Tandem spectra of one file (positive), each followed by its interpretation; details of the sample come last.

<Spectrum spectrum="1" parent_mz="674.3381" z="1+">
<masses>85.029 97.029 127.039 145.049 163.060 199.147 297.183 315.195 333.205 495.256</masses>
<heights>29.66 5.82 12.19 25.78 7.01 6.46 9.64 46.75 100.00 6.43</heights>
<assignment>"C4H5O2+" "C5H5O2+" "C6H7O3+" "" "C6H11O5+" "C15H19+" "C20H25O2+" "C20H27O3+" "C20H29O4+" "C26H39O9+ (loss of C6H13NO5)"</assignment>
</Spectrum>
C32H52NO14+; most likely C32H48O14 as [M+NH4]+. No structure assigned. Likely class: Prenol lipids. Estimated probability 0.99. RT = 4.8 min

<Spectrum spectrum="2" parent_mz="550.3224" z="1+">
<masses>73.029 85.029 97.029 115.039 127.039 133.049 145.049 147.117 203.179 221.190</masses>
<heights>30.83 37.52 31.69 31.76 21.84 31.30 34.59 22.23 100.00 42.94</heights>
<assignment>"" "C4H5O2+" "C5H5O2+" "C5H7O3+" "C6H7O3+" "C5H9O4+" "" "C11H15+" "C15H23+" "C15H25O+"</assignment>
</Spectrum>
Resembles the [M+NH4]+ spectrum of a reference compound (CC(O)C=CC1C(C)CC(OC2OC(COC3OCC(O)(CO)C3O)C(O)C(O)C2O)CC1(C)C, m/z 524.3065); the precursor differs by +C2H2. So [M+NH4]+ of C26H44O11. Most simply C2H2 more (two carbons and a double bond), position undetermined. The link is tentative. RT = 4.9 min

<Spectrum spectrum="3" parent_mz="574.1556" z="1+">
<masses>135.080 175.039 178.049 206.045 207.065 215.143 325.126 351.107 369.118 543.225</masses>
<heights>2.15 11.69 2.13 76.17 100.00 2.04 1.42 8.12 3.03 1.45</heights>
<assignment>"" "C10H7O3+" "" "C10H8NO4+" "C11H11O4+" "" "" "C17H19O8+" "" ""</assignment>
</Spectrum>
C27H28NO13+; most likely C27H27NO13 as [M+H]+. No structure assigned. Likely class: Organooxygen compounds. Estimated probability 0.98. RT = 4.8 min

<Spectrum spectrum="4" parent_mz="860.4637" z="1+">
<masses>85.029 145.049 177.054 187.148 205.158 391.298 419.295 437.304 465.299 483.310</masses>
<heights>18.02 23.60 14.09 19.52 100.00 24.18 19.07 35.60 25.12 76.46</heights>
<assignment>"C4H5O2+" "" "C10H9O3+" "C14H19+" "C14H21O+" "C28H39O+" "C29H39O2+" "C29H41O3+" "C30H41O4+" "C30H43O5+"</assignment>
</Spectrum>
C42H70NO17+; most likely C42H66O17 as [M+NH4]+. No structure assigned. Estimated probability 0.98. RT = 4.9 min

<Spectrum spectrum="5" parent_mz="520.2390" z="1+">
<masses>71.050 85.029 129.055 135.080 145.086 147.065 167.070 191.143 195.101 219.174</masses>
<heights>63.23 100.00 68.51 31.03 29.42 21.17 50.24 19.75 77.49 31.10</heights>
<assignment>"C4H7O+" "C4H5O2+" "C6H9O3+" "C9H11O+" "C7H13O3+" "C6H11O4+" "C9H11O3+" "C13H19O+" "C11H15O3+" "C15H23O+"</assignment>
</Spectrum>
C23H38NO12+; most likely C23H34O12 as [M+NH4]+. No structure assigned. Likely class: Organooxygen compounds. Estimated probability 0.94. RT = 4.9 min.
Ranked candidates for C23H34O12 [M+NH4]+: CC=Cc1cc(OC)c(OC2OC(COC3OC(C)C(O)C(O)C3O)C(O)C(O)C2O)c(OC)c1 26%; other 74%

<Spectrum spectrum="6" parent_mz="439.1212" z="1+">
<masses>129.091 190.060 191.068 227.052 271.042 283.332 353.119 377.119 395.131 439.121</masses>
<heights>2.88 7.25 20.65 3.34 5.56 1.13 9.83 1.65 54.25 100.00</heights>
<assignment>"C7H13O2+" "C9H11NaO3+•" "C9H12NaO3+" "C8H12NaO6+" "C9H12NaO8+ (loss of C9H12O3)" "" "C15H22NaO8+ (loss of C3H2O3)" "" "C17H24NaO9+ (loss of CO2)" "C18H24NaO11+ precursor"</assignment>
</Spectrum>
C18H24NaO11+; most likely C18H24O11 as [M+Na]+. No structure assigned. Estimated probability 0.94. RT = 4.8 min.
Ranked candidates for C18H24O11 [M+Na]+: COc1cc(C)cc(OC)c1OC1OC(COC(=O)CC(=O)O)C(O)C(O)C1O (in silico) 15%; COc1cc(CCO)ccc1OC1OC(COC(=O)CC(=O)O)C(O)C(O)C1O (in silico) 3%; other 82%

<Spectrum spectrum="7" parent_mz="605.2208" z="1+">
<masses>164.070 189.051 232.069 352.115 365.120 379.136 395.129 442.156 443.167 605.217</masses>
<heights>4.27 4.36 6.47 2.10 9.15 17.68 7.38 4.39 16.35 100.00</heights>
<assignment>"" "C9H10NaO3+" "" "C17H20O8+•" "C16H22NaO8+" "C17H24NaO8+" "C17H24NaO9+" "" "C22H28NaO8+ (loss of C6H10O5)" "C28H38NaO13+ precursor"</assignment>
</Spectrum>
C28H38NaO13+; most likely C28H38O13 as [M+Na]+. No structure assigned. Estimated probability 0.98. RT = 4.7 min.
Ranked candidates for C28H38O13 [M+Na]+: COc1cc(C=CCO)cc(OC)c1OC(CO)Cc1cc(OC)c(OC2OC(CO)C(O)C(O)C2O)c(OC)c1 (in silico) 16%; COc1cc(C=CCO)cc(OC)c1OC(C)C(O)c1cc(OC)c(OC2OC(CO)C(O)C(O)C2O)c(OC)c1 7%; other 77%

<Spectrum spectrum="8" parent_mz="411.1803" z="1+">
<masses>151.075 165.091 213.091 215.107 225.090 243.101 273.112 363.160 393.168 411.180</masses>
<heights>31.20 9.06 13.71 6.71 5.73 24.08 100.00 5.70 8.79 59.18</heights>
<assignment>"C9H11O2+" "C10H13O2+" "C14H13O2+ (loss of C10H14O4)" "C14H15O2+ (loss of C10H12O4)" "C15H13O2+ (loss of C9H14O4)" "C15H15O3+ (loss of C9H12O3)" "C16H17O4+ (loss of C8H10O2)" "C23H23O4+ (loss of CH4O2)" "C24H25O5+ (loss of H2O)" "C24H27O6+ precursor"</assignment>
</Spectrum>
Tentative composition C24H27O6+. Estimated probability 0.83. RT = 4.9 min

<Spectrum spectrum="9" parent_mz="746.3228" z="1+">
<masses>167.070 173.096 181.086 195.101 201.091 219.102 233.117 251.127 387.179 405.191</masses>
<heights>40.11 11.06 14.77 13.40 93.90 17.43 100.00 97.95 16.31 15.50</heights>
<assignment>"C9H11O3+" "C12H13O+" "C10H13O3+" "C11H15O3+" "C13H13O2+" "C13H15O3+" "C14H17O3+" "C14H19O4+" "C22H27O6+" "C22H29O7+"</assignment>
</Spectrum>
C34H52NO17+; most likely C34H48O17 as [M+NH4]+. No structure assigned. Likely class: Lignan glycosides. Estimated probability 0.96. RT = 4.6 min.
Ranked candidates for C34H48O17 [M+NH4]+: COc1cc(C2OC(c3cc(OC)c(OC4OC(CO)C(O)C(O)C4O)c(OC)c3)C(C)C2C)cc(OC)c1OC1OC(CO)C(O)C(O)C1O (in silico) 16%; other 84%

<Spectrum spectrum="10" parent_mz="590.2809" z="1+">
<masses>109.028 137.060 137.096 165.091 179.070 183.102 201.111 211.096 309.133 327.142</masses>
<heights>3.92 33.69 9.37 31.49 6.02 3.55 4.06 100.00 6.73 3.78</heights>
<assignment>"" "C8H9O2+" "C9H13O+" "C10H13O2+" "C10H11O3+" "" "" "C11H15O4+" "C16H21O6+" ""</assignment>
</Spectrum>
C27H44NO13+; most likely C27H40O13 as [M+NH4]+. No structure assigned. Estimated probability 0.97. RT = 4.9 min

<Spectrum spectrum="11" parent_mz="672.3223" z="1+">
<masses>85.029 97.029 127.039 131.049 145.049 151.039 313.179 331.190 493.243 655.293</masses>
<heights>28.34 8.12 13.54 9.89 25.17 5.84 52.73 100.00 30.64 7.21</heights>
<assignment>"C4H5O2+" "C5H5O2+" "C6H7O3+" "C9H7O+" "" "C8H7O3+" "C20H25O3+" "C20H27O4+" "C26H37O9+ (loss of C6H13NO5)" "C32H47O14+ (loss of NH3)"</assignment>
</Spectrum>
C32H50NO14+; most likely C32H46O14 as [M+NH4]+. No structure assigned. Estimated probability 0.98. RT = 4.7 min

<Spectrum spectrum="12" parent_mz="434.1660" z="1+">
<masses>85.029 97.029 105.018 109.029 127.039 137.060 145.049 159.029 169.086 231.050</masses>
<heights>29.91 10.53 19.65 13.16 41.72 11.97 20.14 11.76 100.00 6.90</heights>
<assignment>"C4H5O2+" "C5H5O2+" "C3H5O4+" "C6H5O2+" "C6H7O3+" "C8H9O2+" "" "C6H7O5+" "C9H13O3+" "C9H11O7+"</assignment>
</Spectrum>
C18H28NO11+; most likely C18H24O11 as [M+NH4]+. No structure assigned. Estimated probability 0.99. RT = 4.8 min

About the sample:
Sample origin: Pachypodium succulentum
Instrument: Orbitrap Fusion
Setting: botanical garden, adult live plants
Material: stem
Project: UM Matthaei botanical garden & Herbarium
